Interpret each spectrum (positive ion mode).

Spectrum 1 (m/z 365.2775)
MAJOR [> 25 %]: [365.2779 [C19H38N2NaO3+ precursor] / 307.2722 [C17H36N2NaO+ loss of C2H2O2] / 262.2144 [C15H29NNaO+ loss of C4H9NO2] / 126.0526 [C4H9NNaO2+] / 240.2324 [C15H30NO+ loss of C4H8NNaO2]]
MINOR [≤ 5 %]: [95.0856 / 121.1012 / 210.1861 / 109.0648 / 107.0855 / 81.0701 / 99.0440 / 159.1169 / 119.0856]
Annotation: Lauramidopropyl betaine, CCCCCCCCCCCC(=O)NCCC[N+](C)(C)CC(=O)[O-] or a close isomer (C19H38N2O3, [M+Na]+). Likely class: Carboxylic acids and derivatives. Retention time: 518 s.
Structure candidates for C19H38N2O3 [M+Na]+, most likely first: Lauramidopropyl betaine, CCCCCCCCCCCC(=O)NCCC[N+](C)(C)CC(=O)[O-] 0.92 | none of these 0.08

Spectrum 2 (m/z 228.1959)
MAJOR [> 25 %]: [228.1960 [C13H26NO2+ precursor] / 95.0856 [C7H11+ loss of C6H15NO2] / 81.0701 [C6H9+ loss of C7H17NO2] / 196.1696 [C12H22NO+ loss of CH4O]]
MODERATE [5–25 %]: [161.1326 [C12H17+ loss of CH9NO2] / 211.1694 [C13H23O2+ loss of NH3] / 119.0856 [C9H11+ loss of C4H15NO2] / 133.1012 [C10H13+ loss of C3H13NO2] / 179.1431 [C12H19O+ loss of CH7NO] / 83.0857 [C6H11+ loss of C7H15NO2] / 105.0699 [C8H9+ loss of C5H17NO2] / 93.0699 [C7H9+ loss of C6H17NO2] / 109.1012 [C8H13+ loss of C5H13NO2] / 135.1168 [C10H15+ loss of C3H11NO2]]
Annotation: The ion is C13H26NO2+. Retention time: 519 s.

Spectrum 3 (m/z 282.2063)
MAJOR [> 25 %]: [264.1959 [C16H26NO2+ loss of H2O] / 151.1118 [C10H15O+ loss of C6H13NO2]]
MODERATE [5–25 %]: [126.0914 [C7H12NO+ loss of C9H16O2] / 282.2047 [C16H28NO3+ precursor] / 114.0914 [C6H12NO+ loss of C10H16O2] / 96.0808 [C6H10N+ loss of C10H18O3] / 98.0965 [C6H12N+ loss of C10H16O3] / 81.0700 [C6H9+] / 236.2010 [C15H26NO+ loss of CH2O2] / 133.1012 [C10H13+ loss of C6H15NO3]]
MINOR [≤ 5 %]: [123.1168 / 152.1070 / 91.0542 / 79.0544]
Annotation: The ion is C16H28NO3+. Retention time: 523 s.

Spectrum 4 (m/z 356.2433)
MAJOR [> 25 %]: [154.1228 [C9H16NO+] / 140.1070 / 158.1177 [C8H16NO2+ loss of C11H18O3] / 172.1334 [C9H18NO2+ loss of C10H16O3] / 95.0856 [C7H11+]]
MODERATE [5–25 %]: [109.1013 [C8H13+] / 107.0857 [C8H11+] / 97.1014 [C7H13+] / 127.0754 [C7H11O2+] / 121.1012 / 119.0856 [C9H11+] / 123.0805 [C8H11O+] / 125.0961 [C8H13O+] / 127.1118 [C8H15O+]]
Annotation: The ion is C19H34NO5+. Retention time: 524 s.

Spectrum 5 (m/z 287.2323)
MAJOR [> 25 %]: [156.1384 [C9H18NO+ loss of C6H13NO2] / 130.1591 [C8H20N+ loss of C7H11NO3]]
MODERATE [5–25 %]: [287.2324 [C15H31N2O3+ precursor] / 114.0914 [C6H12NO+ loss of C9H19NO2] / 100.0757 [C5H10NO+ loss of C10H21NO2]]
MINOR [≤ 5 %]: [119.0856 / 109.1012 / 107.0855 / 161.1327 / 95.0856 / 269.2259 / 229.1953 / 121.1011 / 159.1169]
Annotation: Ion C15H31N2O3+, likely [M+H]+ of C15H30N2O3; structure open. Retention time: 524 s.

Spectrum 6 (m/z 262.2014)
MAJOR [> 25 %]: [200.1646 [C11H22NO2+ loss of C2H6O2] / 156.1385 [C9H18NO+ loss of C4H10O3]]
MODERATE [5–25 %]: [144.1020 [C7H14NO2+ loss of C6H14O2] / 100.0758 [C5H10NO+ loss of C8H18O3]]
MINOR [≤ 5 %]: [88.0394 [C3H6NO2+ loss of C10H22O2] / 262.2016 [C13H28NO4+ precursor] / 174.1490 / 115.0754 / 118.0862 / 113.0598]
Annotation: The ion is C13H28NO4+. Likely class: Carboxylic acids and derivatives. Retention time: 526 s.

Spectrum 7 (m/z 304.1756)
MAJOR [> 25 %]: [113.0597 [C6H9O2+ loss of C8H17NO4] / 122.0812]
MODERATE [5–25 %]: [85.1013 [C6H13+] / 88.0758]
MINOR [≤ 5 %]: [256.2636 / 118.0863 / 86.0602 / 189.1274 / 262.1440]
Annotation: The ion is C14H26NO6+. Likely class: Carboxylic acids and derivatives. Retention time: 528 s.

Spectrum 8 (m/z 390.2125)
MAJOR [> 25 %]: [173.0811 [C8H13O4+] / 373.1864 [C18H29O8+ loss of NH3] / 155.0703 [C8H11O3+]]
MODERATE [5–25 %]: [111.0442 [C6H7O2+] / 146.0811 / 279.0418 / 129.0545 [C6H9O3+] / 95.0492 [C6H7O+] / 149.0963 [C10H13O+] / 107.0855 [C8H11+] / 101.0600 [C5H9O2+] / 183.1016 [C10H15O3+] / 95.0856 [C7H11+] / 83.0495 [C5H7O+]]
Annotation: Ion C18H32NO8+, likely [M+NH4]+ of C18H28O8; structure open. Retention time: 532 s.
Structure candidates for C18H28O8 [M+NH4]+, most likely first: O=C1CCCCC(=O)OCCOC(=O)CCCCC(=O)OCCCCO1 (in silico) 0.11 | none of these 0.89

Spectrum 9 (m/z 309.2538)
MAJOR [> 25 %]: [292.2274 [C18H30NO2+ loss of NH3] / 309.2540 [C18H33N2O2+ precursor] / 179.1432 [C12H19O+ loss of C6H14N2O]]
MODERATE [5–25 %]: [114.0915 [C6H12NO+ loss of C12H21NO] / 95.0843 / 196.1698 [C12H22NO+ loss of C6H11NO] / 126.0914 [C7H12NO+ loss of C11H21NO] / 264.2324 [C17H30NO+ loss of CH3NO] / 98.0952]
MINOR [≤ 5 %]: [81.0689 / 109.1012 / 96.0796 / 161.1328 / 105.0686]
Annotation: The ion is C18H33N2O2+. Retention time: 533 s.

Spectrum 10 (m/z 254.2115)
MAJOR [> 25 %]: [254.2117 [C15H28NO2+ precursor] / 208.2061 [C14H26N+ loss of CH2O2] / 95.0856 [C7H11+ loss of C8H17NO2]]
MODERATE [5–25 %]: [109.1013 [C8H13+ loss of C7H15NO2] / 135.1169 [C10H15+ loss of C5H13NO2] / 81.0701 [C6H9+ loss of C9H19NO2] / 121.1012 / 152.1434 [C10H18N+ loss of C5H10O2] / 191.1795 [C14H23+ loss of CH5NO2] / 138.1278 [C9H16N+ loss of C6H12O2] / 236.2009 [C15H26NO+ loss of H2O] / 83.0857 [C6H11+ loss of C9H17NO2] / 97.1012 [C7H13+ loss of C8H15NO2] / 93.0699 [C7H9+ loss of C8H19NO2]]
Annotation: The ion is C15H28NO2+. Retention time: 533 s.

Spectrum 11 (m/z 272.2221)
MAJOR [> 25 %]: [254.2115 [C15H28NO2+ loss of H2O]]
MODERATE [5–25 %]: [208.2061 [C14H26N+ loss of CH2O2 + H2O] / 95.0855 [C7H11+ loss of C8H19NO3] / 109.1012 [C8H13+ loss of C7H17NO3] / 236.2010 [C15H26NO+ loss of 2 H2O] / 191.1794 [C14H23+ loss of CH7NO3] / 152.1434 [C10H18N+ loss of C5H12O3] / 121.1012 / 81.0700 [C6H9+ loss of C9H21NO3] / 135.1168 [C10H15+ loss of C5H15NO3] / 138.1277 [C9H16N+ loss of C6H14O3]]
MINOR [≤ 5 %]: [209.1901 [C14H25O+ loss of CH5NO2] / 226.2166 [C14H28NO+ loss of CH2O2] / 83.0857 [C6H11+ loss of C9H19NO3]]
Annotation: Ion C15H30NO3+, likely [M+H]+ of C15H29NO3; structure open. Retention time: 534 s.
Structure candidates for C15H29NO3 [M+H]+, most likely first: 15-amino-15-oxopentadecanoic acid, NC(=O)CCCCCCCCCCCCCC(=O)O (in silico) 0.16 | none of these 0.84

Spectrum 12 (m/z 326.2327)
MAJOR [> 25 %]: [154.1227 [C9H16NO+ loss of C9H16O3] / 172.1333 [C9H18NO2+ loss of C9H14O2]]
MODERATE [5–25 %]: [109.1013 [C8H13+]]
MINOR [≤ 5 %]: [137.0962 / 308.2230 / 119.0857 / 95.0856 / 173.1173 / 155.1067 / 291.1953 / 93.0700 / 273.1848 / 179.1068 / 81.0700]
Annotation: The ion is C18H32NO4+. Retention time: 534 s.

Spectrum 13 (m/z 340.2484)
MAJOR [> 25 %]: [172.1330 [C9H18NO2+ loss of C10H16O2] / 154.1227 [C9H16NO+ loss of C10H18O3] / 290.2117 [C18H28NO2+ loss of CH6O2] / 273.1851 [C18H25O2+ loss of CH9NO2] / 130.0863 [C6H12NO2+] / 255.1745 [C18H23O+ loss of CH11NO3]]
MODERATE [5–25 %]: [272.2010 [C18H26NO+ loss of CH8O3] / 308.2221 [C18H30NO3+ loss of CH4O] / 167.0856 [C13H11+ loss of C6H23NO4] / 109.1013 [C8H13+] / 209.1169 [C12H17O3+ loss of C7H17NO] / 325.1543 / 95.0856 [C7H11+] / 93.0699 [C7H9+]]
Annotation: The ion is C19H34NO4+. Retention time: 536 s.

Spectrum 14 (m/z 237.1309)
MAJOR [> 25 %]: [237.1308 [C14H21OS+ precursor] / 177.0734 [C11H13S+ loss of C3H8O] / 191.0890 [C12H15S+ loss of C2H6O] / 186.1404 [C14H18+•] / 149.0421 [C9H9S+ loss of C5H12O] / 163.0577 [C10H11S+ loss of C4H10O]]
MODERATE [5–25 %]: [219.1203 [C14H19S+ loss of H2O] / 165.0734 [C10H13S+ loss of C4H8O] / 190.0811 [C12H14S+•] / 219.1744 / 150.0499 [C9H10S+•] / 165.1275 [C11H17O+ loss of C3H4S] / 147.1169 [C11H15+ loss of C3H6OS] / 157.1013 [C12H13+ loss of C2H8OS]]
Annotation: The ion is C14H21OS+. Retention time: 537 s.

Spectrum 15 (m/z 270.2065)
MAJOR [> 25 %]: [217.1589 [C15H21O+ loss of 2 H2O + NH3] / 235.1694 [C15H23O2+ loss of H2O + NH3] / 253.1800 [C15H25O3+ loss of NH3]]
MODERATE [5–25 %]: [175.1482 [C13H19+ loss of C2H9NO3] / 133.1012 [C10H13+ loss of C5H15NO3] / 199.1483 [C15H19+ loss of H9NO3] / 121.1012 / 159.1169 [C12H15+ loss of C3H13NO3] / 177.1274 [C12H17O+ loss of C3H11NO2] / 119.0856 [C9H11+ loss of C6H17NO3] / 107.0857 [C8H11+ loss of C7H17NO3] / 167.0857 / 173.1326 [C13H17+ loss of C2H11NO3] / 179.1067]
Annotation: Ion C15H28NO3+, likely [M+NH4]+ of C15H24O3; structure open. Retention time: 538 s.

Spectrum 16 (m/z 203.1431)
MAJOR [> 25 %]: [203.1433 [C14H19O+ precursor] / 145.1013 [C11H13+ loss of C3H6O] / 185.1326 [C14H17+ loss of H2O] / 159.1171 [C12H15+ loss of C2H4O] / 143.0857 [C11H11+ loss of C3H8O] / 119.0856 [C9H11+ loss of C5H8O] / 157.1014 [C12H13+ loss of C2H6O] / 147.0806 [C10H11O+ loss of C4H8]]
MODERATE [5–25 %]: [105.0700 [C8H9+ loss of C6H10O] / 161.1327 [C12H17+ loss of C2H2O] / 133.1013 [C10H13+ loss of C4H6O] / 161.0963 [C11H13O+ loss of C3H6] / 129.0698 / 107.0857 [C8H11+ loss of C6H8O]]
Annotation: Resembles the [M+H-2H2O]+ spectrum of Dihydrojasmonic Acid (CCCCCC1C(=O)CCC1CC(=O)O, m/z 177.1274); the precursor differs by +C2H2. That gives C14H19O+. Most simply C2H2 more (two carbons and a double bond), position undetermined. Treat the relationship as a lead only. Retention time: 540 s.

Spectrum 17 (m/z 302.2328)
MAJOR [> 25 %]: [127.0755 [C7H11O2+ loss of C9H21NO2] / 95.0492 [C6H7O+]]
MODERATE [5–25 %]: [249.1852 [C16H25O2+ loss of 2 H2O + NH3] / 221.1539 [C14H21O2+ loss of C2H11NO2] / 253.1801 [C15H25O3+ loss of CH7NO] / 217.1590 [C15H21O+ loss of CH11NO3] / 102.0551 / 121.1013 / 235.1696 [C15H23O2+ loss of CH9NO2] / 199.1485 [C15H19+ loss of CH13NO4] / 107.0855 [C8H11+ loss of C8H21NO4] / 175.1484 [C13H19+ loss of C3H13NO4] / 203.1435 [C14H19O+ loss of C2H13NO3] / 159.1171 [C12H15+ loss of C4H17NO4]]
Annotation: The ion is C16H32NO4+. Retention time: 542 s.

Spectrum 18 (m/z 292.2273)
MAJOR [> 25 %]: [247.2061 [C17H27O+ loss of CH3NO] / 199.1332 / 95.0492 [C6H7O+ loss of C12H23NO] / 275.1654 / 163.1118 [C11H15O+ loss of C7H15NO] / 169.1589 [C11H21O+ loss of C7H9NO] / 274.1854 / 257.1529 / 109.1015 [C8H13+ loss of C10H17NO2] / 107.0856 [C8H11+ loss of C10H19NO2] / 81.0701 [C6H9+] / 95.0854 [C7H11+ loss of C11H19NO2] / 135.0804 [C9H11O+ loss of C9H19NO]]
MODERATE [5–25 %]: [177.1272 [C12H17O+ loss of C6H13NO]]
Annotation: The ion is C18H30NO2+. Retention time: 542 s.

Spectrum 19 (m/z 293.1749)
MAJOR [> 25 %]: [133.1013 [C10H13+ loss of C7H12O4] / 85.0286 [C4H5O2+] / 217.1588 [C15H21O+ loss of C2H4O3] / 199.1482 [C15H19+ loss of C2H6O4] / 175.1483 [C13H19+ loss of C4H6O4] / 119.0857 [C9H11+ loss of C8H14O4] / 275.2010 / 261.1489 [C16H21O3+ loss of CH4O] / 293.1744 [C17H25O4+ precursor] / 175.1119 [C12H15O+ loss of C5H10O3] / 275.1647 [C17H23O3+ loss of H2O]]
MODERATE [5–25 %]: [147.1170 [C11H15+ loss of C6H10O4] / 173.1331 [C13H17+ loss of C4H8O4] / 217.1235 [C14H17O2+ loss of C3H8O2]]
Annotation: The ion is C17H25O4+. Retention time: 542 s.

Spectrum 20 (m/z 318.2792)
MAJOR [> 25 %]: [140.1071 [C8H14NO+ loss of C13H22] / 158.1177 / 183.1745 [C12H23O+ loss of C9H13N]]
MODERATE [5–25 %]: [95.0856 [C7H11+] / 318.2789 [C21H36NO+ precursor] / 97.1013 [C7H13+] / 125.0962 [C8H13O+ loss of C13H23N] / 107.0856 [C8H11+]]
MINOR [≤ 5 %]: [81.0701 [C6H9+] / 123.0804 [C8H11O+ loss of C13H25N] / 122.0966 / 136.1122 / 91.0542 / 109.1013]
Annotation: The ion is C21H36NO+. Retention time: 543 s.

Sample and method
Source given for the study: environmental samples
Acquired on: Q Exactive
Preparation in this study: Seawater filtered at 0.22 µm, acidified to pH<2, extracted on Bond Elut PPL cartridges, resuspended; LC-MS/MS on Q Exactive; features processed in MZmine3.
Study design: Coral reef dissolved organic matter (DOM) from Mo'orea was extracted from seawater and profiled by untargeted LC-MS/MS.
Setting: coral reef, Mo'orea
Method: Q Exactive LC-MS/MS, PPL extract
Material: seawater DOM (PPL extract)
Project: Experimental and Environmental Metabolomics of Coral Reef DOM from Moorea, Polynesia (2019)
